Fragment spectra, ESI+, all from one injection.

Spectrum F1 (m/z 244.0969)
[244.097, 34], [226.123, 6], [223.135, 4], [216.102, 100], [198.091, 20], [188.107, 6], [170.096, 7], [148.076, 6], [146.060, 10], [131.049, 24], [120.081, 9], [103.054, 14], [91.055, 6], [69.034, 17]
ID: The ion is C14H14NO3+. tR 3.4 min.
Peak formulas, by exact mass: 69.034: C4H5O+; 91.055: C7H7+; 103.054: C8H7+; 120.081: C8H10N+; 131.049: C9H7O+; 146.060: C9H8NO+ (C5H6O2 lost); 148.076: C9H10NO+ (C5H4O2 lost); 170.096: C12H12N+ (C2H2O3 lost); 188.107: C12H14NO+ (C2O2 lost); 198.091: C13H12NO+ (CH2O2 lost); 216.102: C13H14NO2+ (CO lost); 244.097: C14H14NO3+ precursor

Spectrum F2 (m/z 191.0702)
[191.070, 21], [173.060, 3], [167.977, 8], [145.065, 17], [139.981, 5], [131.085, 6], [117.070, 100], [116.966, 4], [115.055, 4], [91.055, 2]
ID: The ion is C11H11O3+. tR 3.8 min.
Peak formulas, by exact mass: 117.070: C9H9+ (C2H2O3 lost); 145.065: C10H9O+ (CH2O2 lost); 191.070: C11H11O3+ precursor

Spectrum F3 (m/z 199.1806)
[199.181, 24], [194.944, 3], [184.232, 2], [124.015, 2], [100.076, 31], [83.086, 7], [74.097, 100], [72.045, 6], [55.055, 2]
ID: Likely formula C11H22N2O ([M+H]+, ion C11H23N2O+). Class: Organic carbonic acids and derivatives. tR 3.6 min.
Peak formulas, by exact mass: 72.045: C3H6NO+; 74.097: C4H12N+; 83.086: C6H11+; 100.076: C5H10NO+ (C6H13N lost); 199.181: C11H23N2O+ precursor
Structure candidates for C11H22N2O [M+H]+, most likely first: 3-cyclohexyl-1,1-diethylurea, CCN(CC)C(=O)NC1CCCCC1, p=0.20; other, p=0.80

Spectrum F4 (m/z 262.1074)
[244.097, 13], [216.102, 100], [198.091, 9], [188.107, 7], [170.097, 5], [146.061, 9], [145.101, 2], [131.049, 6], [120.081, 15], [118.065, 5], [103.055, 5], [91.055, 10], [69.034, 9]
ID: The ion is C14H16NO4+. Class: Carboxylic acids and derivatives. tR 3.4 min.
Peak formulas, by exact mass: 69.034: C4H5O+; 91.055: C7H7+; 103.055: C8H7+; 118.065: C8H8N+; 120.081: C8H10N+; 131.049: C9H7O+; 146.061: C9H8NO+; 170.097: C12H12N+ (C2H4O4 lost); 188.107: C12H14NO+ (C2H2O3 lost); 198.091: C13H12NO+ (CH2O2 + H2O lost); 216.102: C13H14NO2+ (CH2O2 lost); 244.097: C14H14NO3+ (H2O lost)
Structure candidates for C14H15NO4 [M+H]+, most likely first: CC1CC(=O)N(C(Cc2ccccc2)C(=O)O)C1=O, p=0.24; other, p=0.76

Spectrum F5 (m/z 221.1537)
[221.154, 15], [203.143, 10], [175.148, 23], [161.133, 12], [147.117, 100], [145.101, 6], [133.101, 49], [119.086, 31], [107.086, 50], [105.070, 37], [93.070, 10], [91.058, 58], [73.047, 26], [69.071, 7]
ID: The ion is C14H21O2+. tR 3.4 min.
Peak formulas, by exact mass: 69.071: C5H9+; 93.070: C7H9+; 105.070: C8H9+; 107.086: C8H11+; 119.086: C9H11+; 133.101: C10H13+ (C4H8O2 lost); 145.101: C11H13+ (C3H8O2 lost); 147.117: C11H15+ (C3H6O2 lost); 161.133: C12H17+ (C2H4O2 lost); 175.148: C13H19+ (CH2O2 lost); 203.143: C14H19O+ (H2O lost); 221.154: C14H21O2+ precursor

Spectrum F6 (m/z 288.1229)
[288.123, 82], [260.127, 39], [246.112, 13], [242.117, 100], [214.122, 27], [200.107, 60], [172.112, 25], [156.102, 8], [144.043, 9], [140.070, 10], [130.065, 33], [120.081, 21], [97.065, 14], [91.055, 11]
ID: The ion is C16H18NO4+. Class: Carboxylic acids and derivatives. tR 3.5 min.
Peak formulas, by exact mass: 91.055: C7H7+; 97.065: C6H9O+; 120.081: C8H10N+; 130.065: C9H8N+; 140.070: C7H10NO2+; 156.102: C8H14NO2+; 172.112: C12H14N+; 200.107: C13H14NO+ (C3H4O3 lost); 214.122: C14H16NO+ (C2H2O3 lost); 242.117: C15H16NO2+ (CH2O2 lost); 288.123: C16H18NO4+ precursor

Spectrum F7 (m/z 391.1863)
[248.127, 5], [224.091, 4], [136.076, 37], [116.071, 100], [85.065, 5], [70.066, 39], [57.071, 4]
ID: Likely formula C20H26N2O6 ([M+H]+, ion C20H27N2O6+). tR 3.7 min.
Peak formulas, by exact mass: 57.071: C4H9+; 70.066: C4H8N+; 85.065: C5H9O+; 116.071: C5H10NO2+; 136.076: C8H10NO+
Structure candidates for C20H26N2O6 [M+H]+, most likely first: CC(C)CC(=O)C(=O)NC(Cc1ccc(O)cc1)C(=O)N1CCCC1C(=O)O (in silico), p=0.14; CCC(C)C(=O)C(=O)NC(Cc1ccc(O)cc1)C(=O)N1CCCC1C(=O)O (in silico), p=0.07; other, p=0.79

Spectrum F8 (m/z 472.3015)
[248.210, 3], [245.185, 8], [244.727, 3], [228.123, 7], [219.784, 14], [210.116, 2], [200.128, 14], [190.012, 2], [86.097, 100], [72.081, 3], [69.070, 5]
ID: The ion is C23H42N3O7+. tR 3.8 min.
Peak formulas, by exact mass: 69.070: C5H9+; 86.097: C5H12N+; 200.128: C10H18NO3+; 228.123: C11H18NO4+

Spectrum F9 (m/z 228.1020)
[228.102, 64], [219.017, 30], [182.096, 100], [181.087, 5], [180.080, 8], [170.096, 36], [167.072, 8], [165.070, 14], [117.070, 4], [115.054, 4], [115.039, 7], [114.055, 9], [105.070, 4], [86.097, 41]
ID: The ion is C14H14NO2+. tR 3.5 min.
Peak formulas, by exact mass: 105.070: C8H9+; 114.055: C5H8NO2+; 115.054: C9H7+; 117.070: C9H9+; 165.070: C13H9+ (CH5NO2 lost); 170.096: C12H12N+ (C2H2O2 lost); 180.080: C13H10N+ (CH4O2 lost); 182.096: C13H12N+ (CH2O2 lost); 228.102: C14H14NO2+ precursor

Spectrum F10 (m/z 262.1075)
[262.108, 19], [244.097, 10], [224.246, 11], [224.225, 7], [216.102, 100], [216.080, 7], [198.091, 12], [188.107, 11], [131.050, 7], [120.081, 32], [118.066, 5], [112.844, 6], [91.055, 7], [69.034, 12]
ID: The ion is C14H16NO4+. Class: Carboxylic acids and derivatives. tR 3.5 min.
Peak formulas, by exact mass: 69.034: C4H5O+; 91.055: C7H7+; 118.066: C8H8N+; 120.081: C8H10N+; 131.050: C9H7O+; 188.107: C12H14NO+ (C2H2O3 lost); 198.091: C13H12NO+ (CH2O2 + H2O lost); 216.102: C13H14NO2+ (CH2O2 lost); 244.097: C14H14NO3+ (H2O lost); 262.108: C14H16NO4+ precursor

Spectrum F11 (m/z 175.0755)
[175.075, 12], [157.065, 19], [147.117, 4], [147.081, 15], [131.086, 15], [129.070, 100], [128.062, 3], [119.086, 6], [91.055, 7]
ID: The ion is C11H11O2+. tR 3.4 min.
Peak formulas, by exact mass: 91.055: C7H7+ (C4H4O2 lost); 119.086: C9H11+ (C2O2 lost); 129.070: C10H9+ (CH2O2 lost); 131.086: C10H11+ (CO2 lost); 147.081: C10H11O+ (CO lost); 157.065: C11H9O+ (H2O lost); 175.075: C11H11O2+ precursor

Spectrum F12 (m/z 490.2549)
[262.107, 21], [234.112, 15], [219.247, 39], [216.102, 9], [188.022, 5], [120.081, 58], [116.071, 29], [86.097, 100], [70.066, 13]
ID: The ion is C25H36N3O7+. tR 3.5 min.
Peak formulas, by exact mass: 70.066: C4H8N+; 86.097: C5H12N+; 116.071: C5H10NO2+; 120.081: C8H10N+; 216.102: C13H14NO2+; 234.112: C13H16NO3+

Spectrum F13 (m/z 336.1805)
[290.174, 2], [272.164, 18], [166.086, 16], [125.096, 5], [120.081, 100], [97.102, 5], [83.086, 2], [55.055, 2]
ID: Likely formula C18H25NO5 ([M+H]+, ion C18H26NO5+). Class: Carboxylic acids and derivatives. tR 3.7 min.
Peak formulas, by exact mass: 97.102: C7H13+; 120.081: C8H10N+; 125.096: C8H13O+; 166.086: C9H12NO2+; 272.164: C17H22NO2+ (CH2O2 + H2O lost)
Structure candidates for C18H25NO5 [M+H]+, most likely first: 9-[[(1S)-1-carboxy-2-phenylethyl]amino]-9-oxononanoic acid, O=C(O)CCCCCCCC(=O)NC(Cc1ccccc1)C(=O)O (in silico), p=0.21; other, p=0.79

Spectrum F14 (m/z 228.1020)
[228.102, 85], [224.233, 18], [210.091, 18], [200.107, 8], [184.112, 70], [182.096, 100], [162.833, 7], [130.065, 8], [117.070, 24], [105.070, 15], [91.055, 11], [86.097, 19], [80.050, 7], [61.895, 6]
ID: The ion is C14H14NO2+. tR 3.6 min.
Peak formulas, by exact mass: 80.050: C5H6N+; 91.055: C7H7+; 105.070: C8H9+; 117.070: C9H9+; 130.065: C9H8N+ (C5H6O2 lost); 182.096: C13H12N+ (CH2O2 lost); 184.112: C13H14N+ (CO2 lost); 200.107: C13H14NO+ (CO lost); 210.091: C14H12NO+ (H2O lost); 228.102: C14H14NO2+ precursor

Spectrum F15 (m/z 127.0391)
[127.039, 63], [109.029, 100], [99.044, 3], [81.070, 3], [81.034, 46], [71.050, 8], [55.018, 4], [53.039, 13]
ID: The ion is C6H7O3+. tR 3.7 min.
Peak formulas, by exact mass: 53.039: C4H5+ (C2H2O3 lost); 71.050: C4H7O+ (C2O2 lost); 81.034: C5H5O+ (CH2O2 lost); 109.029: C6H5O2+ (H2O lost); 127.039: C6H7O3+ precursor

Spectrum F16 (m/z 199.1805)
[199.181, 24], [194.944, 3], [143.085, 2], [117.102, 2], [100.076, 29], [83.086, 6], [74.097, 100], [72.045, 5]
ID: Likely formula C11H22N2O ([M+H]+, ion C11H23N2O+). Class: Organic carbonic acids and derivatives. tR 3.7 min.
Peak formulas, by exact mass: 72.045: C3H6NO+; 74.097: C4H12N+; 83.086: C6H11+; 100.076: C5H10NO+ (C6H13N lost); 199.181: C11H23N2O+ precursor
Structure candidates for C11H22N2O [M+H]+, most likely first: 3-cyclohexyl-1,1-diethylurea, CCN(CC)C(=O)NC1CCCCC1, p=0.20; other, p=0.80

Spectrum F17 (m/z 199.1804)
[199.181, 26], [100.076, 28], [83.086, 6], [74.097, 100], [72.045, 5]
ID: Likely formula C11H22N2O ([M+H]+, ion C11H23N2O+). Class: Organic carbonic acids and derivatives. tR 3.8 min.
Peak formulas, by exact mass: 72.045: C3H6NO+; 74.097: C4H12N+; 83.086: C6H11+; 100.076: C5H10NO+ (C6H13N lost); 199.181: C11H23N2O+ precursor
Structure candidates for C11H22N2O [M+H]+, most likely first: 3-cyclohexyl-1,1-diethylurea, CCN(CC)C(=O)NC1CCCCC1, p=0.20; other, p=0.80

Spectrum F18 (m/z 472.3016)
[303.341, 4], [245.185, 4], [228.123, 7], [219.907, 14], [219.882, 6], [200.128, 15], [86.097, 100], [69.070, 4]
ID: Likely formula C23H41N3O7 ([M+H]+, ion C23H42N3O7+). tR 3.7 min.
Peak formulas, by exact mass: 86.097: C5H12N+; 200.128: C10H18NO3+; 228.123: C11H18NO4+

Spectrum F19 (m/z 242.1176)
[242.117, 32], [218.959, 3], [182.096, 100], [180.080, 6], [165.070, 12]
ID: The ion is C15H16NO2+. tR 3.8 min.
Peak formulas, by exact mass: 165.070: C13H9+ (C2H7NO2 lost); 180.080: C13H10N+ (C2H6O2 lost); 182.096: C13H12N+ (C2H4O2 lost); 242.117: C15H16NO2+ precursor

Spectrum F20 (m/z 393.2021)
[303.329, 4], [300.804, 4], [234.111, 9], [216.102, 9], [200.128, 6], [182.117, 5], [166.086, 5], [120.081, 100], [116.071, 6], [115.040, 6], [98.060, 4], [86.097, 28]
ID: Likely formula C20H28N2O6 ([M+H]+, ion C20H29N2O6+). Class: Carboxylic acids and derivatives. tR 3.5 min.
Peak formulas, by exact mass: 86.097: C5H12N+; 98.060: C5H8NO+; 115.040: C5H7O3+; 116.071: C5H10NO2+; 120.081: C8H10N+; 166.086: C9H12NO2+; 200.128: C10H18NO3+; 216.102: C13H14NO2+
Structure candidates for C20H28N2O6 [M+H]+, most likely first: CC(C)CC(NC(=O)C(Cc1ccccc1)NC(=O)CCCC(=O)O)C(=O)O (in silico), p=0.16; other, p=0.84

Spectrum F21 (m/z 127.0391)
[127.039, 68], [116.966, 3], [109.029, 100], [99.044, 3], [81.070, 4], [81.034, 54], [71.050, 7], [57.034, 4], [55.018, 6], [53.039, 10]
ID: The ion is C6H7O3+. tR 3.5 min.
Peak formulas, by exact mass: 53.039: C4H5+ (C2H2O3 lost); 55.018: C3H3O+ (C3H4O2 lost); 71.050: C4H7O+ (C2O2 lost); 81.034: C5H5O+ (CH2O2 lost); 109.029: C6H5O2+ (H2O lost); 127.039: C6H7O3+ precursor

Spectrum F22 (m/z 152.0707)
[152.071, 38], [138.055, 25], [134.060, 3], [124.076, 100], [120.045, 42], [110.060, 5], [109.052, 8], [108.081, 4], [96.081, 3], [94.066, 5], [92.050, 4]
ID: The ion is C8H10NO2+. tR 3.6 min.
Peak formulas, by exact mass: 94.066: C6H8N+ (C2H2O2 lost); 110.060: C6H8NO+ (C2H2O lost); 120.045: C7H6NO+ (CH4O lost); 124.076: C7H10NO+ (CO lost); 138.055: C7H8NO2+ (CH2 lost); 152.071: C8H10NO2+ precursor

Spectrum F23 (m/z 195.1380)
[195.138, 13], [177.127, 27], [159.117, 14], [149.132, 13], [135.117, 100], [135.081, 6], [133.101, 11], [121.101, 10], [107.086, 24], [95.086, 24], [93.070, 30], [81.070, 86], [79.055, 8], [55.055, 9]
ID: The ion is C12H19O2+. tR 3.6 min.
Peak formulas, by exact mass: 55.055: C4H7+; 79.055: C6H7+; 81.070: C6H9+; 93.070: C7H9+; 95.086: C7H11+; 107.086: C8H11+ (C4H8O2 lost); 121.101: C9H13+ (C3H6O2 lost); 133.101: C10H13+ (C2H6O2 lost); 135.081: C9H11O+ (C3H8O lost); 135.117: C10H15+ (C2H4O2 lost); 149.132: C11H17+ (CH2O2 lost); 159.117: C12H15+ (2 H2O lost); 177.127: C12H17O+ (H2O lost); 195.138: C12H19O2+ precursor

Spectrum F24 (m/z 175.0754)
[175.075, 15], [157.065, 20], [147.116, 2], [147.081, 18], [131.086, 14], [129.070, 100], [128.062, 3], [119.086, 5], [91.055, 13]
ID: The ion is C11H11O2+. tR 3.5 min.
Peak formulas, by exact mass: 91.055: C7H7+ (C4H4O2 lost); 119.086: C9H11+ (C2O2 lost); 129.070: C10H9+ (CH2O2 lost); 131.086: C10H11+ (CO2 lost); 147.081: C10H11O+ (CO lost); 157.065: C11H9O+ (H2O lost); 175.075: C11H11O2+ precursor

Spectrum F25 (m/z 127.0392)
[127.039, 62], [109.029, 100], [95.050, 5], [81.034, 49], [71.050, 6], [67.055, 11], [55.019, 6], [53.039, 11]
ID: The ion is C6H7O3+. tR 3.6 min.
Peak formulas, by exact mass: 53.039: C4H5+ (C2H2O3 lost); 55.019: C3H3O+ (C3H4O2 lost); 71.050: C4H7O+ (C2O2 lost); 81.034: C5H5O+ (CH2O2 lost); 109.029: C6H5O2+ (H2O lost); 127.039: C6H7O3+ precursor

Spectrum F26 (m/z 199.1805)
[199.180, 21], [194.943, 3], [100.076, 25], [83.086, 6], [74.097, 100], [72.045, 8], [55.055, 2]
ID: Likely formula C11H22N2O ([M+H]+, ion C11H23N2O+). Class: Organic carbonic acids and derivatives. tR 3.5 min.
Peak formulas, by exact mass: 72.045: C3H6NO+; 74.097: C4H12N+; 83.086: C6H11+; 100.076: C5H10NO+ (C6H13N lost); 199.180: C11H23N2O+ precursor
Structure candidates for C11H22N2O [M+H]+, most likely first: 3-cyclohexyl-1,1-diethylurea, CCN(CC)C(=O)NC1CCCCC1, p=0.20; other, p=0.80

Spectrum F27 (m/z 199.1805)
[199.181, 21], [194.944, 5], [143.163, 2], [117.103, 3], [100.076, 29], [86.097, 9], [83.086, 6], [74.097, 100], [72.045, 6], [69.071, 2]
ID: Likely formula C11H22N2O ([M+H]+, ion C11H23N2O+). Class: Organic carbonic acids and derivatives. tR 3.4 min.
Peak formulas, by exact mass: 72.045: C3H6NO+; 74.097: C4H12N+; 83.086: C6H11+; 86.097: C5H12N+; 100.076: C5H10NO+ (C6H13N lost); 199.181: C11H23N2O+ precursor
Structure candidates for C11H22N2O [M+H]+, most likely first: 3-cyclohexyl-1,1-diethylurea, CCN(CC)C(=O)NC1CCCCC1, p=0.20; other, p=0.80

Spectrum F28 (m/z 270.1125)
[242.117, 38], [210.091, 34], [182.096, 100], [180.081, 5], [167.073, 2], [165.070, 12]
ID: Likely formula C16H15NO3 ([M+H]+, ion C16H16NO3+). tR 3.8 min.
Peak formulas, by exact mass: 165.070: C13H9+; 180.081: C13H10N+ (C3H6O3 lost); 182.096: C13H12N+ (C3H4O3 lost); 210.091: C14H12NO+ (C2H4O2 lost); 242.117: C15H16NO2+ (CO lost)

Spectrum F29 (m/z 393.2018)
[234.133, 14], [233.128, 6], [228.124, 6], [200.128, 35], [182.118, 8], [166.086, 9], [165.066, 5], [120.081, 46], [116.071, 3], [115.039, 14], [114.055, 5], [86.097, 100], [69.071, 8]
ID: Likely formula C20H28N2O6 ([M+H]+, ion C20H29N2O6+). Class: Carboxylic acids and derivatives. tR 3.4 min.
Peak formulas, by exact mass: 69.071: C5H9+; 86.097: C5H12N+; 114.055: C5H8NO2+; 115.039: C5H7O3+; 120.081: C8H10N+; 165.066: C8H9N2O2+; 166.086: C9H12NO2+; 182.118: C10H16NO2+; 200.128: C10H18NO3+; 228.124: C11H18NO4+; 233.128: C13H17N2O2+

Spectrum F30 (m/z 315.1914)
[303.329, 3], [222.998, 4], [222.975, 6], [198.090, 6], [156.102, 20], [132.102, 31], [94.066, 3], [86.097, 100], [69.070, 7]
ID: Likely formula C15H26N2O5 ([M+H]+, ion C15H27N2O5+). Class: Carboxylic acids and derivatives. tR 3.6 min.
Peak formulas, by exact mass: 69.070: C5H9+; 86.097: C5H12N+; 132.102: C6H14NO2+; 156.102: C8H14NO2+

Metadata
Listed for the study as a whole: Botrytis cinerea, Bacillus subtilis
Mass spectrometer: Q Exactive HF
Method: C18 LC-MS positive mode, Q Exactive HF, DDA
Title: Botrytis-Bacillus - Interaction
